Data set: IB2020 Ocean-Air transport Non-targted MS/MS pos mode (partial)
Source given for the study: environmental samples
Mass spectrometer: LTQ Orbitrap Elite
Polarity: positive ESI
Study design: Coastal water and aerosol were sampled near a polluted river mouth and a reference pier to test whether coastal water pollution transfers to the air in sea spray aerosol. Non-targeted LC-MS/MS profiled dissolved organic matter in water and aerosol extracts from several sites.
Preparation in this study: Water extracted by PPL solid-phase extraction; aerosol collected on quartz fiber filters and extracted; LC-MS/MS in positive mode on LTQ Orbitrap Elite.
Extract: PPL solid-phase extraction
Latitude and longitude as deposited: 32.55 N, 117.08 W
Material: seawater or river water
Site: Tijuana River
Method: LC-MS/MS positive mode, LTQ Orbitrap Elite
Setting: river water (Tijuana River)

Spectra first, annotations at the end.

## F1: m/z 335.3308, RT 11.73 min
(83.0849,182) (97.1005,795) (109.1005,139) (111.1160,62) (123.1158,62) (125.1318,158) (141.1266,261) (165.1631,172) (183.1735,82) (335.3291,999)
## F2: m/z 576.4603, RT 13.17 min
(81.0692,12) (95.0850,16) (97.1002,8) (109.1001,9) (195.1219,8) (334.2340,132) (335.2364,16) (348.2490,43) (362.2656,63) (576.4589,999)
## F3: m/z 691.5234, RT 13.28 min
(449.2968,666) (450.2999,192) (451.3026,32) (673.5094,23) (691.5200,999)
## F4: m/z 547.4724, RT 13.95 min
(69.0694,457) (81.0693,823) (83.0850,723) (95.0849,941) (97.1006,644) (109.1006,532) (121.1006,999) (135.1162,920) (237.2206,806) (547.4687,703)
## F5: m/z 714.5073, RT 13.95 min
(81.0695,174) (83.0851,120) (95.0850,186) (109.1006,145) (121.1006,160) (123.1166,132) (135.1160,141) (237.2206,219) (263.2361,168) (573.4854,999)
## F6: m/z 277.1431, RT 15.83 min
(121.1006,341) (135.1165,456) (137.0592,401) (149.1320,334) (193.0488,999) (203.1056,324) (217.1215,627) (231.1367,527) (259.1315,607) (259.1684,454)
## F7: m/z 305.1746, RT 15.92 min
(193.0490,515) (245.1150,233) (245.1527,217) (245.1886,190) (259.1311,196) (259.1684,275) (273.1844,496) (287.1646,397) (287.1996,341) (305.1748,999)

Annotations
F1 (335.3308): Composition C23H43O+; not identified further.
Fragment ions: 83.0849 = C6H11+ | 97.1005 = C7H13+ | 109.1005 = C8H13+ | 111.1160 = C8H15+ | 123.1158 = C9H15+ | 125.1318 = C9H17+ | 141.1266 = C9H17O+ | 165.1631 = C12H21+ | 183.1735 = C12H23O+ | 335.3291 = C23H43O+ precursor
F2 (576.4603): C33H63NNaO5+; most likely C33H63NO5 as [M+Na]+. No structure assigned. Estimated probability 0.96.
Chance of each structure for C33H63NO5 [M+Na]+: 19% NAGly 15:0/16:0, CCCCCCCCCCCCCCC(=O)OC(CCCCCCCC)CCCCCCC(=O)NCC(=O)O | 6% Topostin B-553, CCCCCCCCCCCCCC(CC(=O)NCC(=O)O)OC(=O)CCCCCCCCCCCC(C)C | 3% CC(C)CCCCCCCCCCCC(=O)OC(CCCCCCCCCCC(C)C)CC(=O)NCC(=O)O | 72% other
Fragment ions: 81.0692 = C6H9+ | 95.0850 = C7H11+ | 97.1002 = C7H13+ | 109.1001 = C8H13+ | 195.1219 = C8H19O5+ | 334.2340 = C18H33NNaO3+ | 348.2490 = C19H35NNaO3+ | 362.2656 = C20H37NNaO3+ | 576.4589 = C33H63NNaO5+ precursor
F3 (691.5234): C38H72N2NaO7+; most likely C38H72N2O7 as [M+Na]+. No structure assigned. Estimated probability 0.92.
Chance of each structure for C38H72N2O7 [M+Na]+: 10% CC(C)CCCCCCCCCCCC(=O)OC(CCCCCCCCCCCC(C)C)CC(=O)NCCC(=O)NC(CO)C(=O)O | 10% COC(=O)C(CO)NC(=O)CNC(=O)CC(CCCCCCCCCCCC(C)C)OC(=O)CCCCCCCCCCCC(C)C (in silico) | 4% CC(C)CCCCCCCCCCCC(=O)OC(CCCCCCCCCCCC(C)C)CC(=O)NCC(=O)NC(C(=O)O)C(C)O | 3% CC(C)CCCCCCCCCCCCC(CC(=O)NCC(=O)NC(CO)C(=O)O)OC(=O)CCCCCCCCCCCC(C)C (in silico) | 73% other
Fragment ions: 449.2968 = C23H42N2NaO5+ | 691.5200 = C38H72N2NaO7+ precursor
F4 (547.4724): Composition C35H63O4+; not identified further.
Fragment ions: 69.0694 = C5H9+ | 81.0693 = C6H9+ | 83.0850 = C6H11+ | 95.0849 = C7H11+ | 97.1006 = C7H13+ | 109.1006 = C8H13+ | 121.1006 = C9H13+ | 135.1162 = C10H15+ | 237.2206 = C16H29O+ | 547.4687 = C35H63O4+ precursor
F5 (714.5073): PE 34:3, C39H72NO8P, [M+H]+; phosphatidylethanolamine by its class-specific fragments.
Fragment ions: 81.0695 = C6H9+ | 83.0851 = C6H11+ | 95.0850 = C7H11+ | 109.1006 = C8H13+ | 121.1006 = C9H13+ | 123.1166 = C9H15+ | 135.1160 = C10H15+ | 237.2206 = C16H29O+ | 263.2361 = C18H31O+ | 573.4854 = C37H65O4+
F6 (277.1431): Composition C16H21O4+; not identified further. Estimated probability 0.97.
Fragment ions: 121.1006 = C9H13+ | 135.1165 = C10H15+ | 137.0592 = C8H9O2+ | 149.1320 = C11H17+ | 193.0488 = C10H9O4+ | 203.1056 = C13H15O2+ | 217.1215 = C14H17O2+ | 231.1367 = C15H19O2+ | 259.1315 = C16H19O3+
F7 (305.1746): Composition C18H25O4+; not identified further.
Fragment ions: 193.0490 = C10H9O4+ | 245.1150 = C15H17O3+ | 245.1527 = C16H21O2+ | 259.1311 = C16H19O3+ | 259.1684 = C17H23O2+ | 305.1748 = C18H25O4+ precursor
